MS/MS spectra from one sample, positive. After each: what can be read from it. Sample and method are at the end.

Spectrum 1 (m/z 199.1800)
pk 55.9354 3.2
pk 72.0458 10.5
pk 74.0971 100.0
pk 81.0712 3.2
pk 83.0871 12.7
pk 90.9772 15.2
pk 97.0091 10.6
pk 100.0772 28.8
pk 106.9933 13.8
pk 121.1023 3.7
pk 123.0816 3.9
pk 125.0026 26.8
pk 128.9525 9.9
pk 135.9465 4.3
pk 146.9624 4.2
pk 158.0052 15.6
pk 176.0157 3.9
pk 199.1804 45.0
C11H23N2O+; most likely C11H22N2O as [M+H]+. No structure assigned. Likely class: Organic carbonic acids and derivatives. (p = 0.92). It comes off at 7.2 min.
Peak assignments: 199.1804 precursor; 100.0772 C5H10NO+ (C6H13N lost); 83.0871 C6H11+; 74.0971 C4H12N+; 72.0458 C3H6NO+
Candidates for C11H22N2O [M+H]+, with the chance of each: 0.36 3-cyclohexyl-1,1-diethylurea, CCN(CC)C(=O)NC1CCCCC1; 0.64 something else

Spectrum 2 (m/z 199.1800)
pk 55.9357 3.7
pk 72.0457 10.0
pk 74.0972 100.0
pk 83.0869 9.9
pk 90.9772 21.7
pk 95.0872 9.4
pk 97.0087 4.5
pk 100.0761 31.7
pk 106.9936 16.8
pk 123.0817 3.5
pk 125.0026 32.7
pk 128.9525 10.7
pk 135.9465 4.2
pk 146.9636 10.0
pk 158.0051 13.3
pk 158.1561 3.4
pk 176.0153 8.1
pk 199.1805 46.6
C11H23N2O+; most likely C11H22N2O as [M+H]+. No structure assigned. Likely class: Organic carbonic acids and derivatives. (p = 0.92). It comes off at 6.9 min.
Peak assignments: 199.1805 precursor; 100.0761 C5H10NO+ (C6H13N lost); 95.0872 C7H11+; 83.0869 C6H11+; 74.0972 C4H12N+; 72.0457 C3H6NO+
Candidates for C11H22N2O [M+H]+, with the chance of each: 0.36 3-cyclohexyl-1,1-diethylurea, CCN(CC)C(=O)NC1CCCCC1; 0.64 something else

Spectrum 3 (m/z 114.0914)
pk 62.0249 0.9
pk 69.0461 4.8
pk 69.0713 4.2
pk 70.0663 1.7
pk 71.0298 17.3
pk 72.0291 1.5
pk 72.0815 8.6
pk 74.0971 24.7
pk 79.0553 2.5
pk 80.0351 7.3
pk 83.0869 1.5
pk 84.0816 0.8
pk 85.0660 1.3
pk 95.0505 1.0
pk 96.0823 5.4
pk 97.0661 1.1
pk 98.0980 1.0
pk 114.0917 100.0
C6H12NO+; most likely C6H11NO as [M+H]+. No structure assigned. (p = 0.98). It comes off at 6.7 min.
Peak assignments: 114.0917 precursor; 97.0661 C6H9O+ (NH3 lost); 96.0823 C6H10N+ (H2O lost); 85.0660 C5H9O+ (CH3N lost); 79.0553 C6H7+ (H2O + NH3 lost); 72.0815 C4H10N+ (C2H2O lost); 70.0663 C4H8N+ (C2H4O lost); 69.0713 C5H9+ (CH3NO lost)
Candidates for C6H11NO [M+H]+, with the chance of each: 0.39 Caprolactam, OC1=NCCCCC1; 0.03 azepan-4-one, O=C1CCCNCC1; 0.03 2-Acetylpyrrolidine, CC(=O)C1CCCN1; 0.55 something else

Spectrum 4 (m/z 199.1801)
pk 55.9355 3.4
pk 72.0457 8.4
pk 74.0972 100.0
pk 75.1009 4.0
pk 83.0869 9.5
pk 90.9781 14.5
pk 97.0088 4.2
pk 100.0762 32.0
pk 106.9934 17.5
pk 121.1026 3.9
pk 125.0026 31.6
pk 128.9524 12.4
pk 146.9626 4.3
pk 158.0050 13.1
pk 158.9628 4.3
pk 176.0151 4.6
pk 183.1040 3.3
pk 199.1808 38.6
C11H23N2O+; most likely C11H22N2O as [M+H]+. No structure assigned. Likely class: Organic carbonic acids and derivatives. (p = 0.92). It comes off at 6.4 min.
Peak assignments: 199.1808 precursor; 100.0762 C5H10NO+ (C6H13N lost); 83.0869 C6H11+; 74.0972 C4H12N+; 72.0457 C3H6NO+
Candidates for C11H22N2O [M+H]+, with the chance of each: 0.36 3-cyclohexyl-1,1-diethylurea, CCN(CC)C(=O)NC1CCCCC1; 0.64 something else

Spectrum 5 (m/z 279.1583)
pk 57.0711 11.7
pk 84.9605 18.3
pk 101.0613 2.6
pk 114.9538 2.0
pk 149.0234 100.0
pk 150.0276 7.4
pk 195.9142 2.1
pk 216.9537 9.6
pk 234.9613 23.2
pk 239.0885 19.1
C16H23O4+; most likely C16H22O4 as [M+H]+. No structure assigned. Likely class: Benzene and substituted derivatives. (p = 1.00). It comes off at 6.8 min.
Peak assignments: 149.0234 C8H5O3+; 57.0711 C4H9+
Candidates for C16H22O4 [M+H]+, with the chance of each: 0.30 Dibutyl phthalate, CCCCOC(=O)c1ccccc1C(=O)OCCCC; 0.15 Diisobutyl phthalate, CC(C)COC(=O)c1ccccc1C(=O)OCC(C)C; 0.03 MEHP, CCCCC(CC)COC(=O)c1ccccc1C(=O)O; 0.52 something else

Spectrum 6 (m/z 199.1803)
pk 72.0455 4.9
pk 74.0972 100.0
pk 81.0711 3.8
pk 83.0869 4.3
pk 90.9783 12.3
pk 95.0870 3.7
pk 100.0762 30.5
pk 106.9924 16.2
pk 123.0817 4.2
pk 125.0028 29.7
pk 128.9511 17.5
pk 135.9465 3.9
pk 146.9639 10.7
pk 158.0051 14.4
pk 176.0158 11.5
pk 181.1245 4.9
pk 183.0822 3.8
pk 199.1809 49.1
C11H23N2O+; most likely C11H22N2O as [M+H]+. No structure assigned. Likely class: Organic carbonic acids and derivatives. (p = 0.93). It comes off at 6.2 min.
Peak assignments: 199.1809 precursor; 100.0762 C5H10NO+ (C6H13N lost); 83.0869 C6H11+; 74.0972 C4H12N+; 72.0455 C3H6NO+
Candidates for C11H22N2O [M+H]+, with the chance of each: 0.45 3-cyclohexyl-1,1-diethylurea, CCN(CC)C(=O)NC1CCCCC1; 0.55 something else

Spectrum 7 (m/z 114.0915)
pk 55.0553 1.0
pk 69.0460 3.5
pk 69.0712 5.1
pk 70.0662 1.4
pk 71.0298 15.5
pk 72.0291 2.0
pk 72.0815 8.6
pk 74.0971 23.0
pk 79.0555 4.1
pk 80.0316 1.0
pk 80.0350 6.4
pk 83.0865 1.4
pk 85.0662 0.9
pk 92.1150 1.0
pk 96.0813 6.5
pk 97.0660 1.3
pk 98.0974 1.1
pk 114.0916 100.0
C6H12NO+; most likely C6H11NO as [M+H]+. No structure assigned. (p = 0.96). It comes off at 6.4 min.
Peak assignments: 114.0916 precursor; 97.0660 C6H9O+ (NH3 lost); 96.0813 C6H10N+ (H2O lost); 79.0555 C6H7+ (H2O + NH3 lost); 72.0815 C4H10N+ (C2H2O lost); 70.0662 C4H8N+ (C2H4O lost); 69.0712 C5H9+ (CH3NO lost); 55.0553 C4H7+ (C2H5NO lost)
Candidates for C6H11NO [M+H]+, with the chance of each: 0.38 Caprolactam, OC1=NCCCCC1; 0.03 azepan-4-one, O=C1CCCNCC1; 0.03 2-Acetylpyrrolidine, CC(=O)C1CCCN1; 0.56 something else

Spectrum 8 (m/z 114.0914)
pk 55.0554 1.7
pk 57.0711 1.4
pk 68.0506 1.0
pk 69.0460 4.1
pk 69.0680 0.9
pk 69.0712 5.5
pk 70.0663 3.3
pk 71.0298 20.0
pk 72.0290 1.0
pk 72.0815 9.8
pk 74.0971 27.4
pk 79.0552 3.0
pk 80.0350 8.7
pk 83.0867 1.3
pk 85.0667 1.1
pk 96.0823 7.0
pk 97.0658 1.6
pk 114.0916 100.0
C6H12NO+; most likely C6H11NO as [M+H]+. No structure assigned. (p = 0.98). It comes off at 7.1 min.
Peak assignments: 114.0916 precursor; 97.0658 C6H9O+ (NH3 lost); 96.0823 C6H10N+ (H2O lost); 79.0552 C6H7+ (H2O + NH3 lost); 72.0815 C4H10N+ (C2H2O lost); 70.0663 C4H8N+ (C2H4O lost); 69.0712 C5H9+ (CH3NO lost); 57.0711 C4H9+ (C2H3NO lost); 55.0554 C4H7+ (C2H5NO lost)
Candidates for C6H11NO [M+H]+, with the chance of each: 0.39 Caprolactam, OC1=NCCCCC1; 0.03 azepan-4-one, O=C1CCCNCC1; 0.03 2-Acetylpyrrolidine, CC(=O)C1CCCN1; 0.55 something else

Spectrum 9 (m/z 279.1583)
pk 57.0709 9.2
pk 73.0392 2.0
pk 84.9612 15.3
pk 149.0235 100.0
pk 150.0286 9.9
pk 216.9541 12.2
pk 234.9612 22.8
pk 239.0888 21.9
C16H23O4+; most likely C16H22O4 as [M+H]+. No structure assigned. Likely class: Benzene and substituted derivatives. (p = 1.00). It comes off at 7.1 min.
Peak assignments: 149.0235 C8H5O3+; 57.0709 C4H9+
Candidates for C16H22O4 [M+H]+, with the chance of each: 0.30 Dibutyl phthalate, CCCCOC(=O)c1ccccc1C(=O)OCCCC; 0.15 Diisobutyl phthalate, CC(C)COC(=O)c1ccccc1C(=O)OCC(C)C; 0.03 MEHP, CCCCC(CC)COC(=O)c1ccccc1C(=O)O; 0.52 something else

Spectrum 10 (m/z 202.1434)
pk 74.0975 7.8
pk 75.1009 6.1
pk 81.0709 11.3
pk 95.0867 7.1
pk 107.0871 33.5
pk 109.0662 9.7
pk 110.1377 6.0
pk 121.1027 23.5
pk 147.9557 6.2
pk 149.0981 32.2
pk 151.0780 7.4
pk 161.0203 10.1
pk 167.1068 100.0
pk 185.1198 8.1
C10H20NO3+; most likely C10H16O3 as [M+NH4]+. No structure assigned. Likely class: Lactones. (p = 0.97). It comes off at 6.5 min.
Peak assignments: 167.1068 C10H15O2+ (H2O + NH3 lost); 149.0981 C10H13O+ (2 H2O + NH3 lost); 121.1027 C9H13+ (CH7NO3 lost); 109.0662 C7H9O+ (C3H11NO2 lost); 107.0871 C8H11+ (C2H9NO3 lost); 95.0867 C7H11+; 81.0709 C6H9+
Candidates for C10H16O3 [M+NH4]+, with the chance of each: 0.17 CC(=O)CCCCC1CCC(=O)O1 (in silico); 0.03 CC(=O)CCC1CC(=O)OC1(C)C; 0.03 6,6-dimethyl-5-(2-oxopropyl)oxan-2-one, CC(=O)CC1CCC(=O)OC1(C)C; 0.77 something else

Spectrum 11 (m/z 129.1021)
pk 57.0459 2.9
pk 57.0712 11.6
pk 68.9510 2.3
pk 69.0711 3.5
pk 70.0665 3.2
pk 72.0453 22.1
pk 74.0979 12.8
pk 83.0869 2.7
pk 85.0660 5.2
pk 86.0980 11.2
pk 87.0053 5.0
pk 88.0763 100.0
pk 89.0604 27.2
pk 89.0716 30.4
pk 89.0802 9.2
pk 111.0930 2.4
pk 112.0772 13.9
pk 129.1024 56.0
Composition C6H13N2O+; not identified further. (p = 1.00). It comes off at 6.3 min.
Peak assignments: 129.1024 precursor; 112.0772 C6H10NO+ (NH3 lost); 89.0716 C3H9N2O+ (C3H4 lost); 88.0763 C4H10NO+ (C2H3N lost); 86.0980 C5H12N+ (HNCO lost); 85.0660 C5H9O+ (CH4N2 lost); 74.0979 C4H12N+ (C2HNO lost); 72.0453 C3H6NO+ (C3H7N lost); 57.0712 C4H9+ (C2H4N2O lost)

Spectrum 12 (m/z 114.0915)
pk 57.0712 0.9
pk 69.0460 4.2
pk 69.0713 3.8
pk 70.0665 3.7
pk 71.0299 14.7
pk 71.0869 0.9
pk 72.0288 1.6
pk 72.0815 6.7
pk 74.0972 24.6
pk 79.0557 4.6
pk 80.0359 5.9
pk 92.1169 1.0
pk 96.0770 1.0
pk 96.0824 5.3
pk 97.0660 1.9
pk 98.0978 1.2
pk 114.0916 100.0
C6H12NO+; most likely C6H11NO as [M+H]+. No structure assigned. (p = 0.97). It comes off at 6.6 min.
Peak assignments: 114.0916 precursor; 97.0660 C6H9O+ (NH3 lost); 96.0824 C6H10N+ (H2O lost); 79.0557 C6H7+ (H2O + NH3 lost); 72.0815 C4H10N+ (C2H2O lost); 70.0665 C4H8N+ (C2H4O lost); 69.0713 C5H9+ (CH3NO lost)
Candidates for C6H11NO [M+H]+, with the chance of each: 0.39 Caprolactam, OC1=NCCCCC1; 0.03 azepan-4-one, O=C1CCCNCC1; 0.03 2-Acetylpyrrolidine, CC(=O)C1CCCN1; 0.55 something else

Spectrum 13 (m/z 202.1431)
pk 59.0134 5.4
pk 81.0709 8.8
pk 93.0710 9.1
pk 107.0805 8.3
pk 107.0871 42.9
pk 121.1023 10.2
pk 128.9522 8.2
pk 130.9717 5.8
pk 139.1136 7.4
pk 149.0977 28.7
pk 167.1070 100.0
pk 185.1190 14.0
C10H20NO3+; most likely C10H16O3 as [M+NH4]+. No structure assigned. Likely class: Lactones. (p = 0.97). It comes off at 6.3 min.
Peak assignments: 185.1190 C10H17O3+ (NH3 lost); 167.1070 C10H15O2+ (H2O + NH3 lost); 149.0977 C10H13O+ (2 H2O + NH3 lost); 139.1136 C9H15O+ (CH5NO2 lost); 121.1023 C9H13+ (CH7NO3 lost); 107.0871 C8H11+ (C2H9NO3 lost); 93.0710 C7H9+; 81.0709 C6H9+; 59.0134 C2H3O2+
Candidates for C10H16O3 [M+NH4]+, with the chance of each: 0.17 CC(=O)CCCCC1CCC(=O)O1 (in silico); 0.03 CC(=O)CCC1CC(=O)OC1(C)C; 0.03 6,6-dimethyl-5-(2-oxopropyl)oxan-2-one, CC(=O)CC1CCC(=O)OC1(C)C; 0.77 something else

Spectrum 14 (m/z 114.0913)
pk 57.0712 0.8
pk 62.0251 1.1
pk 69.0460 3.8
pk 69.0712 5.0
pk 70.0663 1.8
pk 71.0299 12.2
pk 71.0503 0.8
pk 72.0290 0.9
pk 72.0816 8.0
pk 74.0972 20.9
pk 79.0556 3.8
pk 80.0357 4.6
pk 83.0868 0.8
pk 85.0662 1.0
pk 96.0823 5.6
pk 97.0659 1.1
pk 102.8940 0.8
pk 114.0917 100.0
C6H12NO+; most likely C6H11NO as [M+H]+. No structure assigned. (p = 0.98). It comes off at 6.2 min.
Peak assignments: 114.0917 precursor; 97.0659 C6H9O+ (NH3 lost); 96.0823 C6H10N+ (H2O lost); 85.0662 C5H9O+ (CH3N lost); 79.0556 C6H7+ (H2O + NH3 lost); 72.0816 C4H10N+ (C2H2O lost); 70.0663 C4H8N+ (C2H4O lost); 69.0712 C5H9+ (CH3NO lost)
Candidates for C6H11NO [M+H]+, with the chance of each: 0.39 Caprolactam, OC1=NCCCCC1; 0.03 azepan-4-one, O=C1CCCNCC1; 0.03 2-Acetylpyrrolidine, CC(=O)C1CCCN1; 0.55 something else

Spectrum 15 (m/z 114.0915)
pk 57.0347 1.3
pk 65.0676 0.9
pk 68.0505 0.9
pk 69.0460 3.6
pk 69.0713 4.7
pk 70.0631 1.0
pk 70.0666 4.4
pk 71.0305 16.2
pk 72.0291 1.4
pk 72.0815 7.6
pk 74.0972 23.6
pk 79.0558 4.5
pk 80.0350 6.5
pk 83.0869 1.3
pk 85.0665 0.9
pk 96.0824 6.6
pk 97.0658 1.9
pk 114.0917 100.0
C6H12NO+; most likely C6H11NO as [M+H]+. No structure assigned. (p = 0.98). It comes off at 6.9 min.
Peak assignments: 114.0917 precursor; 97.0658 C6H9O+ (NH3 lost); 96.0824 C6H10N+ (H2O lost); 79.0558 C6H7+ (H2O + NH3 lost); 72.0815 C4H10N+ (C2H2O lost); 70.0666 C4H8N+ (C2H4O lost); 69.0713 C5H9+ (CH3NO lost); 57.0347 C3H5O+ (C3H7N lost)
Candidates for C6H11NO [M+H]+, with the chance of each: 0.39 Caprolactam, OC1=NCCCCC1; 0.03 azepan-4-one, O=C1CCCNCC1; 0.03 2-Acetylpyrrolidine, CC(=O)C1CCCN1; 0.55 something else

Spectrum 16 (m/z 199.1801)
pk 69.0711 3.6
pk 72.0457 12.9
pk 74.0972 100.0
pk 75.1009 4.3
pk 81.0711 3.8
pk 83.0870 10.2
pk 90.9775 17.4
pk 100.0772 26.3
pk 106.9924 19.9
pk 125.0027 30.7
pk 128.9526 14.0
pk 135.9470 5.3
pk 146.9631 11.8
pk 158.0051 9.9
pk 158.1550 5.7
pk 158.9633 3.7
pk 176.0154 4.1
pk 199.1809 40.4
C11H23N2O+; most likely C11H22N2O as [M+H]+. No structure assigned. Likely class: Organic carbonic acids and derivatives. (p = 0.92). It comes off at 6.7 min.
Peak assignments: 199.1809 precursor; 158.1550 C9H20NO+ (C2H3N lost); 100.0772 C5H10NO+ (C6H13N lost); 83.0870 C6H11+; 74.0972 C4H12N+; 72.0457 C3H6NO+
Candidates for C11H22N2O [M+H]+, with the chance of each: 0.36 3-cyclohexyl-1,1-diethylurea, CCN(CC)C(=O)NC1CCCCC1; 0.64 something else

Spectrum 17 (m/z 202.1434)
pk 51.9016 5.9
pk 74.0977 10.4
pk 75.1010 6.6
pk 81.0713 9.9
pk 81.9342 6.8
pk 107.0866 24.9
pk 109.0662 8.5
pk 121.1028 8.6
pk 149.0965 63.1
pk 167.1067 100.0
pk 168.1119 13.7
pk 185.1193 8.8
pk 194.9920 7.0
C10H20NO3+; most likely C10H16O3 as [M+NH4]+. No structure assigned. Likely class: Lactones. (p = 0.96). It comes off at 6.6 min.
Peak assignments: 185.1193 C10H17O3+ (NH3 lost); 167.1067 C10H15O2+ (H2O + NH3 lost); 149.0965 C10H13O+ (2 H2O + NH3 lost); 121.1028 C9H13+ (CH7NO3 lost); 109.0662 C7H9O+ (C3H11NO2 lost); 107.0866 C8H11+ (C2H9NO3 lost); 81.0713 C6H9+
Candidates for C10H16O3 [M+NH4]+, with the chance of each: 0.17 CC(=O)CCCCC1CCC(=O)O1 (in silico); 0.03 CC(=O)CCC1CC(=O)OC1(C)C; 0.03 6,6-dimethyl-5-(2-oxopropyl)oxan-2-one, CC(=O)CC1CCC(=O)OC1(C)C; 0.77 something else

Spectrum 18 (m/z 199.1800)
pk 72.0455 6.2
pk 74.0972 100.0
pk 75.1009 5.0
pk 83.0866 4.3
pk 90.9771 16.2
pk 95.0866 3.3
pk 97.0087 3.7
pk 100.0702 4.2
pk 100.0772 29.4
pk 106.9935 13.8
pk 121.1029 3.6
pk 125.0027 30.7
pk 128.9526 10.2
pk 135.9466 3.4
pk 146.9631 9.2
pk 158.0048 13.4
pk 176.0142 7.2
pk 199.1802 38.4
C11H23N2O+; most likely C11H22N2O as [M+H]+. No structure assigned. Likely class: Organic carbonic acids and derivatives. (p = 0.92). It comes off at 7.1 min.
Peak assignments: 199.1802 precursor; 100.0772 C5H10NO+ (C6H13N lost); 83.0866 C6H11+; 74.0972 C4H12N+; 72.0455 C3H6NO+
Candidates for C11H22N2O [M+H]+, with the chance of each: 0.36 3-cyclohexyl-1,1-diethylurea, CCN(CC)C(=O)NC1CCCCC1; 0.64 something else

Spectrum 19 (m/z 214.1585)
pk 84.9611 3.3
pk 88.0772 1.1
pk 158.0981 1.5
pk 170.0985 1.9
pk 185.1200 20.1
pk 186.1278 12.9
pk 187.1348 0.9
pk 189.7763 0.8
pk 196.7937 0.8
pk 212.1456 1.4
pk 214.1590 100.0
Composition C15H20N+; not identified further. (p = 0.91). It comes off at 6.2 min.
Peak assignments: 214.1590 precursor; 186.1278 C13H16N+ (C2H4 lost); 170.0985 C12H12N+ (C3H8 lost); 158.0981 C11H12N+ (C4H8 lost)

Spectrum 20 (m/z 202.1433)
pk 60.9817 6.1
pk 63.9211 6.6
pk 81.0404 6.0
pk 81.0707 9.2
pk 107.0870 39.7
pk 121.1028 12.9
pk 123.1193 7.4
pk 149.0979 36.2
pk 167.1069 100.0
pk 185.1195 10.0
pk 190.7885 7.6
C10H20NO3+; most likely C10H16O3 as [M+NH4]+. No structure assigned. Likely class: Lactones. (p = 0.97). It comes off at 7.2 min.
Peak assignments: 185.1195 C10H17O3+ (NH3 lost); 167.1069 C10H15O2+ (H2O + NH3 lost); 149.0979 C10H13O+ (2 H2O + NH3 lost); 121.1028 C9H13+ (CH7NO3 lost); 107.0870 C8H11+ (C2H9NO3 lost); 81.0707 C6H9+
Candidates for C10H16O3 [M+NH4]+, with the chance of each: 0.17 CC(=O)CCCCC1CCC(=O)O1 (in silico); 0.03 CC(=O)CCC1CC(=O)OC1(C)C; 0.03 6,6-dimethyl-5-(2-oxopropyl)oxan-2-one, CC(=O)CC1CCC(=O)OC1(C)C; 0.77 something else

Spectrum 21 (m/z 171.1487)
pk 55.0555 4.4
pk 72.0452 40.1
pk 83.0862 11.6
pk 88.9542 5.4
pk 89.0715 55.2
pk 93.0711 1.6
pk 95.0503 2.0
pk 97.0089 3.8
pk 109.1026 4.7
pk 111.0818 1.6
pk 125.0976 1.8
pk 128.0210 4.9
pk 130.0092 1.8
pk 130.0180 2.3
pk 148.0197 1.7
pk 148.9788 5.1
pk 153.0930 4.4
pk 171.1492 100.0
C9H19N2O+; most likely C9H18N2O as [M+H]+. No structure assigned. (p = 0.91). It comes off at 6.1 min.
Peak assignments: 171.1492 precursor; 109.1026 C8H13+ (CH6N2O lost); 89.0715 C3H9N2O+ (C6H10 lost); 83.0862 C6H11+ (C3H8N2O lost); 72.0452 C3H6NO+ (C6H13N lost); 55.0555 C4H7+
Candidates for C9H18N2O [M+H]+, with the chance of each: 0.49 3-Cyclohexyl-1,1-dimethylurea, CN(C)C(=O)NC1CCCCC1; 0.51 something else

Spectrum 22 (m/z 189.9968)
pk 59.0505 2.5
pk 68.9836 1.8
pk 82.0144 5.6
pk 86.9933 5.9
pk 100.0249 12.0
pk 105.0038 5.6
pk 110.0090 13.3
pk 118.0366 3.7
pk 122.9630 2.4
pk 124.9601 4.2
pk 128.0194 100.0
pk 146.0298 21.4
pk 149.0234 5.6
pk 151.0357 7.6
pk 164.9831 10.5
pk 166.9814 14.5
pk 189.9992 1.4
No annotation. It comes off at 6.2 min.

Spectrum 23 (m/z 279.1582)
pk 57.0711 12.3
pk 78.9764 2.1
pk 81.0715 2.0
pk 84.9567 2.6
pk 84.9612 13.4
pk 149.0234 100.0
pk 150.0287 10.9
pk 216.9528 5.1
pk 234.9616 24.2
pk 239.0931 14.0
C16H23O4+; most likely C16H22O4 as [M+H]+. No structure assigned. Likely class: Benzene and substituted derivatives. (p = 0.96). It comes off at 6.4 min.
Peak assignments: 149.0234 C8H5O3+; 57.0711 C4H9+
Candidates for C16H22O4 [M+H]+, with the chance of each: 0.47 Dibutyl phthalate, CCCCOC(=O)c1ccccc1C(=O)OCCCC; 0.08 Diisobutyl phthalate, CC(C)COC(=O)c1ccccc1C(=O)OCC(C)C; 0.45 something else

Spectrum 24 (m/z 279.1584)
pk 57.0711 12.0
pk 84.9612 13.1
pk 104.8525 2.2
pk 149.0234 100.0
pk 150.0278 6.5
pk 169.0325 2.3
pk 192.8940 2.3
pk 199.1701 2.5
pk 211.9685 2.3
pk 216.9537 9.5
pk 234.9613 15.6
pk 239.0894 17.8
C16H23O4+; most likely C16H22O4 as [M+H]+. No structure assigned. Likely class: Benzene and substituted derivatives. (p = 1.00). It comes off at 6.6 min.
Peak assignments: 149.0234 C8H5O3+; 57.0711 C4H9+
Candidates for C16H22O4 [M+H]+, with the chance of each: 0.30 Dibutyl phthalate, CCCCOC(=O)c1ccccc1C(=O)OCCCC; 0.15 Diisobutyl phthalate, CC(C)COC(=O)c1ccccc1C(=O)OCC(C)C; 0.03 MEHP, CCCCC(CC)COC(=O)c1ccccc1C(=O)O; 0.52 something else

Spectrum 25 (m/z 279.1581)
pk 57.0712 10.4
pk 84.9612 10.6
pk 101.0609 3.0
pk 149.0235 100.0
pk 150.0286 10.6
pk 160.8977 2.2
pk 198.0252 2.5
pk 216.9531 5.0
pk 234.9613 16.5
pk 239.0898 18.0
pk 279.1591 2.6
C16H23O4+; most likely C16H22O4 as [M+H]+. No structure assigned. Likely class: Benzene and substituted derivatives. (p = 1.00). It comes off at 6.0 min.
Peak assignments: 279.1591 precursor; 149.0235 C8H5O3+; 57.0712 C4H9+
Candidates for C16H22O4 [M+H]+, with the chance of each: 0.30 Dibutyl phthalate, CCCCOC(=O)c1ccccc1C(=O)OCCCC; 0.15 Diisobutyl phthalate, CC(C)COC(=O)c1ccccc1C(=O)OCC(C)C; 0.03 MEHP, CCCCC(CC)COC(=O)c1ccccc1C(=O)O; 0.52 something else

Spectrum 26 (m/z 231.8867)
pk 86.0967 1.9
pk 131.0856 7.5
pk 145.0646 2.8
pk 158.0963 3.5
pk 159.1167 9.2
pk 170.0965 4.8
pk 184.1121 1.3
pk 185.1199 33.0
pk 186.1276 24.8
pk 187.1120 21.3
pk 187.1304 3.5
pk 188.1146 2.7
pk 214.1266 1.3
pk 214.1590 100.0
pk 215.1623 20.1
Unknown. It comes off at 6.2 min.

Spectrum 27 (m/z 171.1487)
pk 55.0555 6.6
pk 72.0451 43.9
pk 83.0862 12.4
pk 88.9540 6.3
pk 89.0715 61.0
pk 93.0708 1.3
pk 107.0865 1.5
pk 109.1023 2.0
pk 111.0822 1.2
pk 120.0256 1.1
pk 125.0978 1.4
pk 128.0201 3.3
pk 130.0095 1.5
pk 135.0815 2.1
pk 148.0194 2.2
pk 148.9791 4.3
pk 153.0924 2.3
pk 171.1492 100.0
C9H19N2O+; most likely C9H18N2O as [M+H]+. No structure assigned. (p = 0.91). It comes off at 6.6 min.
Peak assignments: 171.1492 precursor; 89.0715 C3H9N2O+ (C6H10 lost); 83.0862 C6H11+ (C3H8N2O lost); 72.0451 C3H6NO+ (C6H13N lost); 55.0555 C4H7+
Candidates for C9H18N2O [M+H]+, with the chance of each: 0.49 3-Cyclohexyl-1,1-dimethylurea, CN(C)C(=O)NC1CCCCC1; 0.51 something else

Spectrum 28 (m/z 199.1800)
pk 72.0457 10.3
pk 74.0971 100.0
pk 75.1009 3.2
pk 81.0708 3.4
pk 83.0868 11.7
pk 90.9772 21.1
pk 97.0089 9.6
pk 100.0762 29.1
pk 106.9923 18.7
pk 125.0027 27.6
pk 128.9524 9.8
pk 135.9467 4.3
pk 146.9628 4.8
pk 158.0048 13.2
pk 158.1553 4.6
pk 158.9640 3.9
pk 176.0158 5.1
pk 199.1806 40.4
C11H23N2O+; most likely C11H22N2O as [M+H]+. No structure assigned. Likely class: Organic carbonic acids and derivatives. (p = 0.92). It comes off at 6.5 min.
Peak assignments: 199.1806 precursor; 158.1553 C9H20NO+ (C2H3N lost); 100.0762 C5H10NO+ (C6H13N lost); 83.0868 C6H11+; 74.0971 C4H12N+; 72.0457 C3H6NO+
Candidates for C11H22N2O [M+H]+, with the chance of each: 0.36 3-cyclohexyl-1,1-diethylurea, CCN(CC)C(=O)NC1CCCCC1; 0.64 something else

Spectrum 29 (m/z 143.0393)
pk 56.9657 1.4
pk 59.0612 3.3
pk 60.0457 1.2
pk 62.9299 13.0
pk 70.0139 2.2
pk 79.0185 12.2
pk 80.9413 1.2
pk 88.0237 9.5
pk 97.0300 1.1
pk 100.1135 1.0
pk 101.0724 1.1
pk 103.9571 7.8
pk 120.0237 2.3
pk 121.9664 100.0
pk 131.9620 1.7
Not annotated. It comes off at 7.0 min.

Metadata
Organism listed for the study: Law enforcement seizures, Powder
Extract: methanol
Material: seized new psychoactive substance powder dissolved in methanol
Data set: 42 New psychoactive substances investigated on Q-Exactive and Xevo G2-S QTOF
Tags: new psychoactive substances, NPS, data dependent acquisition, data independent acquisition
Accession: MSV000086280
